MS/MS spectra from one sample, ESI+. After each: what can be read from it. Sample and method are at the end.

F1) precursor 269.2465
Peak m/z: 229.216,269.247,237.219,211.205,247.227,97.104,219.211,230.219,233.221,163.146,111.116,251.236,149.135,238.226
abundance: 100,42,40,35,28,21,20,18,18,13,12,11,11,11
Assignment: Composition C17H33O2+; not identified further. RT = 6.9 min.
Fragment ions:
269.247 = C17H33O2+ (precursor)
251.236 = C17H31O+
237.219 = C16H29O+
229.216 = C14H29O2+
219.211 = C16H27+
211.205 = C14H27O+
111.116 = C8H15+

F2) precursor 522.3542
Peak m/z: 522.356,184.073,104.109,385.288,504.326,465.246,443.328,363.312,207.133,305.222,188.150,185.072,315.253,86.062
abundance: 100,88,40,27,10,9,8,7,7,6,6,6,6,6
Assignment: Composition C26H53NO7P+; not identified further. RT = 6.0 min.
Fragment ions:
522.356 = C26H53NO7P+ (precursor)
443.328 = C25H48O4P+
315.253 = C18H35O4+
305.222 = C16H34O3P+
184.073 = C5H15NO4P+

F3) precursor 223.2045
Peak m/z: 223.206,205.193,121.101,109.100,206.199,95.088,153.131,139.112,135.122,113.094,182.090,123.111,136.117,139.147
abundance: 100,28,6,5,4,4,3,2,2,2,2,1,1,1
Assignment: Composition C15H27O+; not identified further. RT = 6.9 min.
Fragment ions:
223.206 = C15H27O+ (precursor)
205.193 = C15H25+
139.147 = C10H19+
139.112 = C9H15O+
121.101 = C9H13+
109.100 = C8H13+

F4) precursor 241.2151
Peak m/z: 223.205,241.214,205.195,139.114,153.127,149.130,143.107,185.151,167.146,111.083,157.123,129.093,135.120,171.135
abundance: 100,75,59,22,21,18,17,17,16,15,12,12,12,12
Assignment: Likely formula C15H28O2 ([M+H]+, ion C15H29O2+). RT = 6.8 min.
Fragment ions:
241.214 = C15H29O2+ (precursor)
223.205 = C15H27O+
205.195 = C15H25+
153.127 = C10H17O+
143.107 = C8H15O2+

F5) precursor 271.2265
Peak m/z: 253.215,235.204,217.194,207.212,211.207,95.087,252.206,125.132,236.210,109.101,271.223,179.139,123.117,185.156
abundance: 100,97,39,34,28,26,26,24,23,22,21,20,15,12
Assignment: Composition C16H31O3+; not identified further. RT = 6.2 min.
Fragment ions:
271.223 = C16H31O3+ (precursor)
253.215 = C16H29O2+
235.204 = C16H27O+
217.194 = C16H25+
211.207 = C14H27O+
207.212 = C15H27+
125.132 = C9H17+
123.117 = C9H15+
109.101 = C8H13+

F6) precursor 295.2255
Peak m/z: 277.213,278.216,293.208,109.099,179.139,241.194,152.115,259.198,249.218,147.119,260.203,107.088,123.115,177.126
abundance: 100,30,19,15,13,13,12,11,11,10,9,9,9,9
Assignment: Composition C18H31O3+; not identified further. RT = 6.1 min.
Fragment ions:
277.213 = C18H29O2+
241.194 = C18H25+
177.126 = C12H17O+
123.115 = C9H15+

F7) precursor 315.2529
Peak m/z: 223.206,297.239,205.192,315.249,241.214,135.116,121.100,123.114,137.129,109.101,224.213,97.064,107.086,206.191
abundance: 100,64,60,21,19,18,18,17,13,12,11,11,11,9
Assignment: Likely formula C18H34O4 ([M+H]+, ion C18H35O4+). RT = 6.4 min.
Fragment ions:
315.249 = C18H35O4+ (precursor)
297.239 = C18H33O3+
241.214 = C15H29O2+
223.206 = C15H27O+
135.116 = C10H15+
109.101 = C8H13+
107.086 = C8H11+
97.064 = C6H9O+

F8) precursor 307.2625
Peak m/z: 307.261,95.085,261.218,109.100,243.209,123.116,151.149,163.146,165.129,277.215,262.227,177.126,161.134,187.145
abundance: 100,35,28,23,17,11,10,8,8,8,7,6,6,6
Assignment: Composition C20H35O2+; not identified further. Class: Fatty Acyls. Possibly formed in the source. RT = 7.1 min.
Fragment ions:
307.261 = C20H35O2+ (precursor)
277.215 = C18H29O2+
243.209 = C18H27+
177.126 = C12H17O+
151.149 = C11H19+
123.116 = C9H15+
109.100 = C8H13+
95.085 = C7H11+

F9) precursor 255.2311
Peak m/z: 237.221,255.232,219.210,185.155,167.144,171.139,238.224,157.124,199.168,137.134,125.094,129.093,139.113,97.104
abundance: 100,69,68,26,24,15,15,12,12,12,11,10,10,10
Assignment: Composition C16H31O2+; not identified further. Class: Lactones. RT = 6.1 min.
Fragment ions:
255.232 = C16H31O2+ (precursor)
237.221 = C16H29O+
219.210 = C16H27+
199.168 = C12H23O2+
167.144 = C11H19O+

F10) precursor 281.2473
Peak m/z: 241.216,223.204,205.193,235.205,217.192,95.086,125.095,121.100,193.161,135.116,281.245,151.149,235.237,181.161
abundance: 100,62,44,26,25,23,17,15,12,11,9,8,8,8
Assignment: Composition C18H33O2+; not identified further. Class: Fatty Acyls. RT = 6.9 min.
Fragment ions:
281.245 = C18H33O2+ (precursor)
241.216 = C15H29O2+
235.205 = C16H27O+
223.204 = C15H27O+
205.193 = C15H25+
151.149 = C11H19+
135.116 = C10H15+
125.095 = C8H13O+
121.100 = C9H13+
95.086 = C7H11+

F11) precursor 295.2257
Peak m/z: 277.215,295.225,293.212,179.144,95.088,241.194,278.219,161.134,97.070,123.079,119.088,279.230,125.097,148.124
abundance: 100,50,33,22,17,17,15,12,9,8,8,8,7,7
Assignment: Composition C18H31O3+; not identified further. Class: Fatty Acyls. RT = 6.1 min.
Fragment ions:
295.225 = C18H31O3+ (precursor)
277.215 = C18H29O2+
241.194 = C18H25+
123.079 = C8H11O+

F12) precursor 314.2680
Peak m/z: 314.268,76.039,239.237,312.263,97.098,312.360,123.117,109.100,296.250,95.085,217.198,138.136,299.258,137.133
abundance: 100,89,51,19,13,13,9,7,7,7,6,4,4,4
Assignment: N-palmitoylglycine, CCCCCCCCCCCCCCCC(=O)NCC(=O)O or a close isomer (C18H35NO3, [M+H]+). Class: Carboxylic acids and derivatives. RT = 6.8 min.
Fragment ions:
314.268 = C18H36NO3+ (precursor)
239.237 = C16H31O+
137.133 = C10H17+
123.117 = C9H15+
109.100 = C8H13+
95.085 = C7H11+
76.039 = C2H6NO2+
Structure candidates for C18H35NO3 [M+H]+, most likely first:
N-palmitoylglycine, CCCCCCCCCCCCCCCC(=O)NCC(=O)O: 94%
something else: 6%

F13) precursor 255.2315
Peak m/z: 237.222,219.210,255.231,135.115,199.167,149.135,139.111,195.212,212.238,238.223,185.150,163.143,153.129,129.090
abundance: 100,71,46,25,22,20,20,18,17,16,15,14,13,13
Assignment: Composition C16H31O2+; not identified further. RT = 6.0 min.
Fragment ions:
255.231 = C16H31O2+ (precursor)
237.222 = C16H29O+
219.210 = C16H27+
195.212 = C14H27+
139.111 = C9H15O+
135.115 = C10H15+
129.090 = C7H13O2+

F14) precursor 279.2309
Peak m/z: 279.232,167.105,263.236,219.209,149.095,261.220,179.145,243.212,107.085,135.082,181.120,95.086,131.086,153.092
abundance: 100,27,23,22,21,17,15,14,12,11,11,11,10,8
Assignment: Composition C18H31O2+; not identified further. RT = 6.2 min.
Fragment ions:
279.232 = C18H31O2+ (precursor)
261.220 = C18H29O+
243.212 = C18H27+
219.209 = C16H27+
167.105 = C10H15O2+
149.095 = C10H13O+
131.086 = C10H11+
107.085 = C8H11+
95.086 = C7H11+

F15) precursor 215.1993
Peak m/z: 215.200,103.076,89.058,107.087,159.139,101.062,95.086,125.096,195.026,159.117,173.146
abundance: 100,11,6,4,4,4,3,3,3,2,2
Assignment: Likely formula C13H26O2 ([M+H]+, ion C13H27O2+). RT = 6.7 min.
Fragment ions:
215.200 = C13H27O2+ (precursor)
159.139 = C9H19O2+
103.076 = C5H11O2+
95.086 = C7H11+

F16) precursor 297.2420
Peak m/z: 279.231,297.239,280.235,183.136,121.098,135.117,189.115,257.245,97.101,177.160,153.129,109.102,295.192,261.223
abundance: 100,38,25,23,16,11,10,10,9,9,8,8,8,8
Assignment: Composition C18H33O3+; not identified further. RT = 6.4 min.
Fragment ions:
297.239 = C18H33O3+ (precursor)
279.231 = C18H31O2+
261.223 = C18H29O+
183.136 = C11H19O2+
135.117 = C10H15+
109.102 = C8H13+
97.101 = C7H13+

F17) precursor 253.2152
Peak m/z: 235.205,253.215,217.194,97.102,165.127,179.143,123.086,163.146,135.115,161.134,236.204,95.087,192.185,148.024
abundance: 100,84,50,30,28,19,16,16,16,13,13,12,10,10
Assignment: Composition C16H29O2+; not identified further. RT = 6.8 min.
Fragment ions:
253.215 = C16H29O2+ (precursor)
235.205 = C16H27O+
217.194 = C16H25+
179.143 = C12H19O+
165.127 = C11H17O+
135.115 = C10H15+
97.102 = C7H13+
95.087 = C7H11+

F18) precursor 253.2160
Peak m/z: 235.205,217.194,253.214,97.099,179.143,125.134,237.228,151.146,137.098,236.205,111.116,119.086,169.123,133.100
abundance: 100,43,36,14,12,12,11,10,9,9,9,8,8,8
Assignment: Composition C16H29O2+; not identified further. RT = 5.8 min.
Fragment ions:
253.214 = C16H29O2+ (precursor)
235.205 = C16H27O+
217.194 = C16H25+
179.143 = C12H19O+
169.123 = C10H17O2+
133.100 = C10H13+
119.086 = C9H11+
111.116 = C8H15+

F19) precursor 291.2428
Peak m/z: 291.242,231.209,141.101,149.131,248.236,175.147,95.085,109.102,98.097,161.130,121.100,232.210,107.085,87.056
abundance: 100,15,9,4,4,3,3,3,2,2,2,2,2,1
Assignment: Likely formula C18H30N2O ([M+H]+, ion C18H31N2O+). RT = 5.7 min.
Fragment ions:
291.242 = C18H31N2O+ (precursor)
248.236 = C17H30N+
231.209 = C17H27+
175.147 = C13H19+
149.131 = C11H17+
141.101 = C7H13N2O+
121.100 = C9H13+
109.102 = C8H13+
107.085 = C8H11+
98.097 = C6H12N+
95.085 = C7H11+
87.056 = C3H7N2O+

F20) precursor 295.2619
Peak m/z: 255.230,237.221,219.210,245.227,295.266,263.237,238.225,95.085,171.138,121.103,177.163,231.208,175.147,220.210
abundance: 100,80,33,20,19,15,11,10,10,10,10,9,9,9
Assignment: Composition C19H35O2+; not identified further. RT = 7.2 min.
Fragment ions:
295.266 = C19H35O2+ (precursor)
263.237 = C18H31O+
255.230 = C16H31O2+
245.227 = C18H29+
237.221 = C16H29O+
231.208 = C17H27+
219.210 = C16H27+
177.163 = C13H21+
171.138 = C10H19O2+
95.085 = C7H11+

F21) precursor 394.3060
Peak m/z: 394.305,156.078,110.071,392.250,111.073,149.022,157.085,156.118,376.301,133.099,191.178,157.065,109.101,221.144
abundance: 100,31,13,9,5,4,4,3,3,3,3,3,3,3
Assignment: Likely formula C22H39N3O3 ([M+H]+, ion C22H40N3O3+). Class: Carboxylic acids and derivatives. RT = 5.6 min.
Fragment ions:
394.305 = C22H40N3O3+ (precursor)
191.178 = C14H23+
157.085 = C8H13O3+
157.065 = C11H9O+
110.071 = C5H8N3+
109.101 = C8H13+
Structure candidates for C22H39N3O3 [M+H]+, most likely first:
C16:0 N-Acyl Histidine, CCCCCCCCCCCCCCCC(=O)NC(Cc1cnc[nH]1)C(=O)O: 19%
something else: 81%

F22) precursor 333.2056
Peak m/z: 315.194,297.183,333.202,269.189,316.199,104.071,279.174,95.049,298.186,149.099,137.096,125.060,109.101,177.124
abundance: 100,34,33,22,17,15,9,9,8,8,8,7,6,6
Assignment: Composition C20H29O4+; not identified further. RT = 5.3 min.
Fragment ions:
333.202 = C20H29O4+ (precursor)
315.194 = C20H27O3+
297.183 = C20H25O2+
279.174 = C20H23O+
269.189 = C19H25O+
137.096 = C9H13O+
125.060 = C7H9O2+
109.101 = C8H13+
95.049 = C6H7O+

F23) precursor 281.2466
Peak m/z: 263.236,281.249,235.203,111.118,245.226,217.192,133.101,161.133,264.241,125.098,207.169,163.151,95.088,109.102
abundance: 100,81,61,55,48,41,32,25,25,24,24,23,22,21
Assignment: Composition C18H33O2+; not identified further. RT = 6.8 min.
Fragment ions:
281.249 = C18H33O2+ (precursor)
263.236 = C18H31O+
245.226 = C18H29+
235.203 = C16H27O+
133.101 = C10H13+
111.118 = C8H15+
109.102 = C8H13+

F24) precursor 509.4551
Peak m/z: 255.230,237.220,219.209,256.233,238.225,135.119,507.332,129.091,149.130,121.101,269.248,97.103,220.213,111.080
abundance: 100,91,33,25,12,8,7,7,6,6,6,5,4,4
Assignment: Composition C32H61O4+; not identified further. RT = 7.2 min.
Fragment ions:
269.248 = C17H33O2+
255.230 = C16H31O2+
237.220 = C16H29O+
219.209 = C16H27+
129.091 = C7H13O2+
121.101 = C9H13+
111.080 = C7H11O+

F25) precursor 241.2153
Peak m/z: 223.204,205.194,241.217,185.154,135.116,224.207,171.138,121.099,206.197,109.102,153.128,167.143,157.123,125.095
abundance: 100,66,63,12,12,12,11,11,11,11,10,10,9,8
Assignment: Likely formula C15H28O2 ([M+H]+, ion C15H29O2+). RT = 6.9 min.
Fragment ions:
241.217 = C15H29O2+ (precursor)
223.204 = C15H27O+
205.194 = C15H25+
185.154 = C11H21O2+
171.138 = C10H19O2+
167.143 = C11H19O+
153.128 = C10H17O+
125.095 = C8H13O+
109.102 = C8H13+

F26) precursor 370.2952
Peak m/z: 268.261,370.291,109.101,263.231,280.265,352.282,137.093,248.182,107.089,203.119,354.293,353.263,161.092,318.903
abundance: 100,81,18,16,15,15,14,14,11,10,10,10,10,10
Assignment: Composition C21H40NO4+; not identified further. RT = 5.4 min.
Fragment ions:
370.291 = C21H40NO4+ (precursor)
352.282 = C21H38NO3+
280.265 = C18H34NO+
268.261 = C17H34NO+
109.101 = C8H13+

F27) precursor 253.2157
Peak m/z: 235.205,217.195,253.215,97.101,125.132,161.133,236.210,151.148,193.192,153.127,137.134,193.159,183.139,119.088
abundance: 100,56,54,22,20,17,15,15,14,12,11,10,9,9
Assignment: Composition C16H29O2+; not identified further. RT = 6.8 min.
Fragment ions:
253.215 = C16H29O2+ (precursor)
235.205 = C16H27O+
217.195 = C16H25+
193.159 = C13H21O+
183.139 = C11H19O2+
153.127 = C10H17O+
151.148 = C11H19+
125.132 = C9H17+
97.101 = C7H13+

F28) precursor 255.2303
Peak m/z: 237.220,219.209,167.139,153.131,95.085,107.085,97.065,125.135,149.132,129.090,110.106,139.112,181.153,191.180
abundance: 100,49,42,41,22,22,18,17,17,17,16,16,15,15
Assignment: Likely formula C16H30O2 ([M+H]+, ion C16H31O2+). RT = 5.9 min.
Fragment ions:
237.220 = C16H29O+
219.209 = C16H27+
191.180 = C14H23+
139.112 = C9H15O+
129.090 = C7H13O2+
107.085 = C8H11+
97.065 = C6H9O+
95.085 = C7H11+

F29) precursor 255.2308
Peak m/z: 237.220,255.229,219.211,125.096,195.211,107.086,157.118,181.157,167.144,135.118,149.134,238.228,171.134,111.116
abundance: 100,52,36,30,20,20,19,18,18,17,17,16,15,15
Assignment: Composition C16H31O2+; not identified further. RT = 6.0 min.
Fragment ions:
255.229 = C16H31O2+ (precursor)
237.220 = C16H29O+
219.211 = C16H27+
195.211 = C14H27+
181.157 = C12H21O+
125.096 = C8H13O+
111.116 = C8H15+
107.086 = C8H11+

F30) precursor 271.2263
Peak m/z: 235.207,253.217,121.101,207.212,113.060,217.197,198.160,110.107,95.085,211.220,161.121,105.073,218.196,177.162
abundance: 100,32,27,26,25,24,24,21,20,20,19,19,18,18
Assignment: Composition C16H31O3+; not identified further. RT = 6.3 min.
Fragment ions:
253.217 = C16H29O2+
235.207 = C16H27O+
207.212 = C15H27+
121.101 = C9H13+
113.060 = C6H9O2+
95.085 = C7H11+

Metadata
Organism or sample type: Homo sapiens
Mass spectrometer: maXis
Preparation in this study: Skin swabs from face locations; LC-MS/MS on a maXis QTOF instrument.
Material: facial skin swab
Treatment: Colgate facial cleanser
Time: day 14, 4 hours after use
Dataset: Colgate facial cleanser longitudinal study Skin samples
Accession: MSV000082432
